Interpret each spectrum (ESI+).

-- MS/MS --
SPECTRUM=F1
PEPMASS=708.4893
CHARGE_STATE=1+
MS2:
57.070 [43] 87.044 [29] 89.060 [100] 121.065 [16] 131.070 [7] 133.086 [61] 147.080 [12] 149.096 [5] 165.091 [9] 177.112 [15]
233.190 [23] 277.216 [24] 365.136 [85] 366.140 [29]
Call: The ion is C36H70NO12+. Estimated probability 0.97. tR 251 s.
Assigned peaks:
- 277.216 C18H29O2+
- 233.190 C16H25O+
- 177.112 C8H17O4+
- 165.091 C10H13O2+
- 149.096 C10H13O+
- 147.080 C10H11O+
- 131.070 C6H11O3+
- 121.065 C8H9O+
- 89.060 C4H9O2+
- 87.044 C4H7O2+
- 57.070 C4H9+

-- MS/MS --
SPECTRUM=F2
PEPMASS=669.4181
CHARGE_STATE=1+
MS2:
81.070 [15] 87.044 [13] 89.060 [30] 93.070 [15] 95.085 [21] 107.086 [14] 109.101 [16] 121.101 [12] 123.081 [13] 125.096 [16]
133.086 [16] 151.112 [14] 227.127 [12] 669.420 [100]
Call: Ion C34H62NaO11+, likely [M+Na]+ of C34H62O11; structure open. This ion alone may not settle the call. Estimated probability 0.92. tR 251 s.
Assigned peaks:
- 669.420 C34H62NaO11+ (precursor)
- 227.127 C12H19O4+
- 151.112 C10H15O+
- 109.101 C8H13+
- 107.086 C8H11+
- 95.085 C7H11+
- 93.070 C7H9+
- 89.060 C4H9O2+
- 87.044 C4H7O2+
- 81.070 C6H9+

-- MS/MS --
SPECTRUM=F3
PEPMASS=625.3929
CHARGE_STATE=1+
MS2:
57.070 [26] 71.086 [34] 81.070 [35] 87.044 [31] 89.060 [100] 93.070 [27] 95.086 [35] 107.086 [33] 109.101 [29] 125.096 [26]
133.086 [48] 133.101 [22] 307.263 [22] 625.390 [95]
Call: Ion C32H58NaO10+, likely [M+Na]+ of C32H58O10; structure open. This ion alone may not settle the call. Estimated probability 0.93. tR 252 s.
Assigned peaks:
- 625.390 C32H58NaO10+ (precursor)
- 307.263 C20H35O2+
- 109.101 C8H13+
- 107.086 C8H11+
- 95.086 C7H11+
- 93.070 C7H9+
- 89.060 C4H9O2+
- 87.044 C4H7O2+
- 81.070 C6H9+
- 71.086 C5H11+
- 57.070 C4H9+

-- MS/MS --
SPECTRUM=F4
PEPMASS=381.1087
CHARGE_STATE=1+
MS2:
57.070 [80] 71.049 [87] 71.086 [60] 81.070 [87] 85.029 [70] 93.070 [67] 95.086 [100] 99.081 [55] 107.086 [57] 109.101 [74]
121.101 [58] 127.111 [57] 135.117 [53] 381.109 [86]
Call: Ion C20H22KO5+; neutral C20H22O5, RDBE 10; structure open. tR 253 s.
Assigned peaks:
- 381.109 C20H22KO5+ (precursor)
- 135.117 C10H15+
- 127.111 C8H15O+
- 109.101 C8H13+
- 107.086 C8H11+
- 99.081 C6H11O+
- 95.086 C7H11+
- 93.070 C7H9+
- 85.029 C4H5O2+
- 81.070 C6H9+
- 71.086 C5H11+
- 71.049 C4H7O+
- 57.070 C4H9+

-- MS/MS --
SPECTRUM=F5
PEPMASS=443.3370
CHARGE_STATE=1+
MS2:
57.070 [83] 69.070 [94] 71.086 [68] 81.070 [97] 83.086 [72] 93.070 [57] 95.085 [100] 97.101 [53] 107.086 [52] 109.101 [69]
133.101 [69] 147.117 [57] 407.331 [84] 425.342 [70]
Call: Formula only (level 4): C25H46O6, [M+H]+. tR 293 s.
Assigned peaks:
- 147.117 C11H15+
- 109.101 C8H13+
- 107.086 C8H11+
- 97.101 C7H13+
- 95.085 C7H11+
- 93.070 C7H9+
- 83.086 C6H11+
- 81.070 C6H9+
- 71.086 C5H11+
- 69.070 C5H9+
- 57.070 C4H9+

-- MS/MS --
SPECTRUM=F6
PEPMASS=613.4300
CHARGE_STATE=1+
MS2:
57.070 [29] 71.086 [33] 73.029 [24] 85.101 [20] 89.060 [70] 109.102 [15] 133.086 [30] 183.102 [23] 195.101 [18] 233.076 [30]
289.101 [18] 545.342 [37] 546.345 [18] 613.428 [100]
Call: Ion C32H62NaO9+, likely [M+Na]+ of C32H62O9; structure open. This ion alone may not settle the call. Estimated probability 0.92. tR 315 s.
Assigned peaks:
- 613.428 C32H62NaO9+ (precursor)
- 195.101 C11H15O3+
- 183.102 C10H15O3+
- 109.102 C8H13+
- 85.101 C6H13+
- 73.029 C3H5O2+
- 71.086 C5H11+
- 57.070 C4H9+

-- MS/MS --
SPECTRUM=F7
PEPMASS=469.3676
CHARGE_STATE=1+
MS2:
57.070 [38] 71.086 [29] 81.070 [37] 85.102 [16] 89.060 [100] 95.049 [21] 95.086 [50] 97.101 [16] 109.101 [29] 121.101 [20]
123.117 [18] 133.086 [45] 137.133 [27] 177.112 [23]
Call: The ion is C31H49O3+. This ion alone may not settle the call. Estimated probability 0.96. tR 317 s.
Assigned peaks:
- 137.133 C10H17+
- 123.117 C9H15+
- 109.101 C8H13+
- 97.101 C7H13+
- 95.086 C7H11+
- 95.049 C6H7O+
- 85.102 C6H13+
- 81.070 C6H9+
- 71.086 C5H11+
- 57.070 C4H9+

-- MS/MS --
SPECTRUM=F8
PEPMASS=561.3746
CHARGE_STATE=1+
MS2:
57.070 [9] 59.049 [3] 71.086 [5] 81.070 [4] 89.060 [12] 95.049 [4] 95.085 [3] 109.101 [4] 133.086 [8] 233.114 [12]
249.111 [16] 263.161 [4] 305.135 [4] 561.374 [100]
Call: Ion C31H54NaO7+, likely [M+Na]+ of C31H54O7; structure open. This ion alone may not settle the call. Estimated probability 0.92. tR 326 s.
Assigned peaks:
- 561.374 C31H54NaO7+ (precursor)
- 305.135 C15H22NaO5+
- 263.161 C14H24NaO3+
- 249.111 C14H17O4+
- 233.114 C12H18NaO3+
- 109.101 C8H13+
- 95.085 C7H11+
- 95.049 C6H7O+
- 81.070 C6H9+
- 71.086 C5H11+
- 59.049 C3H7O+
- 57.070 C4H9+

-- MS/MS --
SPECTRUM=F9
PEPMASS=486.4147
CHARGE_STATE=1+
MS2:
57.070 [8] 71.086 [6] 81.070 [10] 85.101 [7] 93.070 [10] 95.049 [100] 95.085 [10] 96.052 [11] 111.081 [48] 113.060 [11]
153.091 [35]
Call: Precursor ion composition C28H56NO5+; no structure assigned. tR 343 s.
Assigned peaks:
- 153.091 C9H13O2+
- 113.060 C6H9O2+
- 111.081 C7H11O+
- 95.085 C7H11+
- 95.049 C6H7O+
- 93.070 C7H9+
- 85.101 C6H13+
- 81.070 C6H9+
- 71.086 C5H11+
- 57.070 C4H9+

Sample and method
Organism or sample type: Homo sapiens
Instrument: Q Exactive
Study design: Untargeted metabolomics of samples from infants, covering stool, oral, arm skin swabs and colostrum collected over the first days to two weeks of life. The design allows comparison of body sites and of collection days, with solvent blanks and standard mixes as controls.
Run details: method: C18 reverse phase, positive ESI, Q Exactive; extract: ethanol-water (9:1); time: day 6; material: oral cavity swab
Keywords: SEED, untargeted metabolomics, fecal
